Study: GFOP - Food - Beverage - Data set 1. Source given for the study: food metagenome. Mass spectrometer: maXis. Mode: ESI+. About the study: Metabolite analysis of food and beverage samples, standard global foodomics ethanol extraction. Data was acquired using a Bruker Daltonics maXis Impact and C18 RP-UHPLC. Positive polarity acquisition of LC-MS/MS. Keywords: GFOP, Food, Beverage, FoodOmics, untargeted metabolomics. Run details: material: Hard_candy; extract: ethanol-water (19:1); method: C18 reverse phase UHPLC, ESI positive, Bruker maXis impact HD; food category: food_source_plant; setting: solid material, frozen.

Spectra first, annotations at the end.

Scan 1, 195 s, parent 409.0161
173.0137 100 C6H7NO3S+•
236.0018 76 C10H6NO4S+
208.0063 46 C9H6NO3S+
392.0140 35 C16H12N2O6S2+•
226.0177 28
154.0300 16
108.0453 14 C6H6NO+
182.0364 14
174.0146 12
393.0138 9
Scan 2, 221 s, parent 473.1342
156.0759 100 C6H10N3O2+
473.1330 71 precursor
353.0911 56
311.0810 36 C12H15N4O4S+
108.0445 29 C6H6NO+
286.0940 23
218.0219 19
156.0116 19 C6H6NO2S+
354.0927 13
318.0624 13 C15H12NO7+
Scan 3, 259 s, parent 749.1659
749.1658 100 precursor
458.0730 6
306.0797 3 C15H16NO4S+
498.1969 2 C27H32NO6S+
579.1614 2
563.1298 2
459.0757 2
578.1535 1 C27H32NO9S2+
499.2009 1
580.1641 1
Scan 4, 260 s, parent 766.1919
749.1656 100 C37H37N2O9S3+ (NH3 lost)
750.1694 40
751.1655 23 C36H37N3O9S3+•
752.1674 8
601.1450 4
458.0739 4
753.1674 2
691.1973 1
579.1555 1
498.1994 1
Scan 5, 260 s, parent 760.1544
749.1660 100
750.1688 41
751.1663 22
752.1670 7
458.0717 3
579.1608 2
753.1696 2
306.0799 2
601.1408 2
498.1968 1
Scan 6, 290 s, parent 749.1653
749.1667 100 precursor
458.0729 10
498.1985 4
579.1581 4
306.0786 3 C15H16NO4S+
365.1067 2
578.1458 2
185.0444 2 C8H9O5+
563.1246 2
499.2015 2
Scan 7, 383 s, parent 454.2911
159.0765 100 C6H11N2O3+
217.0397 19
219.1753 15 C15H23O+
160.0777 10
325.1424 10
307.1271 9
177.0892 8
202.0148 6
149.0593 5 C9H9O2+
107.0521 4
Scan 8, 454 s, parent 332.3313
240.2684 100 C16H34N+ (C7H8 lost)
332.3309 84 precursor
91.0548 75 C7H7+
241.2719 16
92.0575 6
119.0852 4
242.2768 2

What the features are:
1 (409.0161): Formula C16H12N2O7S2, ion [M+H]+. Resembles Food Yellow 3 free acid (O=S(=O)(O)c1ccc(N=Nc2c(O)ccc3cc(S(=O)(=O)O)ccc23)cc1) but not peak for peak; possibly an isomer.
2 (473.1342): Likely formula C18H24N4O9S ([M+H]+, ion C18H25N4O9S+).
Possible structures for C18H24N4O9S [M+H]+ (probability): COc1cc(NS(=O)(=O)c2ccc(NC3OC(CO)C(O)C(O)C3O)cc2)nc(OC)n1 (in silico): 18% | none of these: 82%
3 (749.1659): The ion is C37H37N2O9S3+.
4 (766.1919): The ion is C37H40N3O9S3+. This ion alone may not settle the call. (p = 0.90)
5 (760.1544): Unknown.
6 (749.1653): The ion is C37H37N2O9S3+.
7 (454.2911): Likely formula C23H36N2O6 ([M+NH4]+, ion C23H40N3O6+).
Possible structures for C23H36N2O6 [M+NH4]+ (probability): CC(C)(C)c1cc(CCC(=O)OCCNC(=O)C(=O)NCCO)cc(C(C)(C)C)c1O (in silico): 23% | none of these: 77%
8 (332.3313): The ion is C23H42N+. (p = 1.00)
